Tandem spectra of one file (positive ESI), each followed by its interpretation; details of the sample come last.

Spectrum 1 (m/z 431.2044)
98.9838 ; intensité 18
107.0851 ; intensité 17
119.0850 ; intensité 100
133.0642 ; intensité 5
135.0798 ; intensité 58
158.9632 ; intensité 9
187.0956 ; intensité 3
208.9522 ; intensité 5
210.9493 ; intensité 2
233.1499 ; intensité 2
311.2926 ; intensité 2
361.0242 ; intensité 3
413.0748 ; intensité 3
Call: Composition C24H31O7+; not identified further. Retention time: 7.7 min.
Peak assignments: 107.0851: C8H11+; 119.0850: C9H11+; 133.0642: C9H9O+; 135.0798: C9H11O+

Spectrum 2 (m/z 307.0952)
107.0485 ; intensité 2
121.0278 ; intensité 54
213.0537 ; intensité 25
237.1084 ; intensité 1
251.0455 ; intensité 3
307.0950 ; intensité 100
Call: C19H15O4+; most likely C19H14O4 as [M+H]+. No structure assigned. Class: Benzene and substituted derivatives. Retention time: 8.5 min.
Structure candidates for C19H14O4 [M+H]+, most likely first: O=C(c1ccc(O)cc1)c1ccc(O)cc1-c1ccc(O)cc1 16%; [4-(4-hydroxyphenoxy)phenyl]-(4-hydroxyphenyl)methanone, O=C(c1ccc(O)cc1)c1ccc(Oc2ccc(O)cc2)cc1 4%; something else 80%
Peak assignments: 121.0278: C7H5O2+; 213.0537: C13H9O3+ (C6H6O lost); 307.0950: C19H15O4+ precursor

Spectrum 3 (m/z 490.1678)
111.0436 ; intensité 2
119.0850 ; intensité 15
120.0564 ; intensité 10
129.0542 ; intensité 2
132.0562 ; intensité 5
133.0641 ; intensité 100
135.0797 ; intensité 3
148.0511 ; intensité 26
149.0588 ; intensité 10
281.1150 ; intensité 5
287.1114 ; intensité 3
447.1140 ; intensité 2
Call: The ion is best explained as C24H28NO10+. Retention time: 9.3 min.
Peak assignments: 119.0850: C9H11+; 133.0641: C9H9O+; 148.0511: C9H8O2+•; 149.0588: C9H9O2+; 281.1150: C18H17O3+

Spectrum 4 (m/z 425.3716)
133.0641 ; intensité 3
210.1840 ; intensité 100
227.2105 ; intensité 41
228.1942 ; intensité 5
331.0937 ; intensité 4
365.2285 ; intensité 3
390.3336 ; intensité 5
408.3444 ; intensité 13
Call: Best ion formula, uncertain: C25H49N2O3+. Retention time: 10.1 min.
Peak assignments: 210.1840: C13H24NO+; 227.2105: C13H27N2O+; 228.1942: C13H26NO2+; 390.3336: C25H44NO2+ (H2O + NH3 lost); 408.3444: C25H46NO3+ (NH3 lost)

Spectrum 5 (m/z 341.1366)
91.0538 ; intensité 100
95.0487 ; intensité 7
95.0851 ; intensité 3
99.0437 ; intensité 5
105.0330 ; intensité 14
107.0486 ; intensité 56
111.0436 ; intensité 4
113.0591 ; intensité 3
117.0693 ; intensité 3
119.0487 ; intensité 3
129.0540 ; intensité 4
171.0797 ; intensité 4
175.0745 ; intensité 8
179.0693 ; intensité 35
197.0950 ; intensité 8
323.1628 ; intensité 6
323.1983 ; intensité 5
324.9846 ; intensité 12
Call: C20H21O5+; most likely C20H20O5 as [M+H]+. No structure assigned. Retention time: 10.3 min.
Peak assignments: 91.0538: C7H7+; 95.0487: C6H7O+; 99.0437: C5H7O2+; 105.0330: C7H5O+; 107.0486: C7H7O+; 175.0745: C11H11O2+; 179.0693: C10H11O3+; 197.0950: C14H13O+

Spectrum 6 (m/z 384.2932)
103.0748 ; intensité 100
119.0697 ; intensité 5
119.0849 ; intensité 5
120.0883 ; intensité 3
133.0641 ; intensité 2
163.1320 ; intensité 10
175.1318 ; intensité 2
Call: C18H42NO7+; most likely C18H38O7 as [M+NH4]+. No structure assigned. Class: Organooxygen compounds. Retention time: 11.5 min.
Structure candidates for C18H38O7 [M+NH4]+, most likely first: CCCCOCCOCCOCOCOCCOCCOCCCC (in silico) 19%; something else 81%
Peak assignments: 103.0748: C5H11O2+; 119.0697: C5H11O3+; 119.0849: C9H11+; 163.1320: C8H19O3+

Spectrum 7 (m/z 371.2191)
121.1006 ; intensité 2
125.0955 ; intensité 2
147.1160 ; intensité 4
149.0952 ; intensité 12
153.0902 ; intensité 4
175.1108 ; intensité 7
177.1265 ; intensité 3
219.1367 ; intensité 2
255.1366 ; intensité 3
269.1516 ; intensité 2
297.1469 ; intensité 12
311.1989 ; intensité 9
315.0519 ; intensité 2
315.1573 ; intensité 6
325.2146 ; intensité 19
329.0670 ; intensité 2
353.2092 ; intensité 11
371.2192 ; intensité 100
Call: Composition C23H31O4+; not identified further. Retention time: 12.7 min.
Peak assignments: 121.1006: C9H13+; 125.0955: C8H13O+; 147.1160: C11H15+; 149.0952: C10H13O+; 153.0902: C9H13O2+; 175.1108: C12H15O+; 177.1265: C12H17O+; 219.1367: C14H19O2+; 255.1366: C17H19O2+; 269.1516: C18H21O2+; 297.1469: C19H21O3+ (C4H10O lost); 311.1989: C21H27O2+ (C2H4O2 lost); 315.1573: C19H23O4+ (C4H8 lost); 325.2146: C22H29O2+ (CH2O2 lost); 353.2092: C23H29O3+ (H2O lost); 371.2192: C23H31O4+ precursor

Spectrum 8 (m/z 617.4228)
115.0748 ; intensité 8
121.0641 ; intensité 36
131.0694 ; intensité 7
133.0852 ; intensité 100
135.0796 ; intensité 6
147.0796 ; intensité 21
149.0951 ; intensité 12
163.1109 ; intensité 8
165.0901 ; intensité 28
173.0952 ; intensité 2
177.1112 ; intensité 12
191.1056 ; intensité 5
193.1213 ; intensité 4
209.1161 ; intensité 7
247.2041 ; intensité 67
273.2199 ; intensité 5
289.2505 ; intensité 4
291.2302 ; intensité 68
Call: C33H60O10, [M+H]+: Nonoxynol-9 or an isomer (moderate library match). CCCCCCCCCc1ccc(OCCOCCOCCOCCOCCOCCOCCOCCOCCO)cc1. Class: Phenol ethers. Retention time: 14.5 min.
Peak assignments: 121.0641: C8H9O+; 133.0852: C6H13O3+; 147.0796: C10H11O+; 149.0951: C10H13O+; 165.0901: C10H13O2+; 177.1112: C8H17O4+; 247.2041: C17H27O+; 273.2199: C19H29O+; 291.2302: C19H31O2+

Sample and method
Source: Homo sapiens
MS platform: LTQ Orbitrap Velos
Preparation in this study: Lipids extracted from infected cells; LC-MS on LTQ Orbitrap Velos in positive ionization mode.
Treatment: icSARS-CoV infection
Time: 12 h post-infection
Method: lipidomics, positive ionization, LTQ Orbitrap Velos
Dose: MOI 5
Strain: 2B4
Material: cells
Dataset: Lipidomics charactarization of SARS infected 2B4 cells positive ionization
Keywords: proteomics
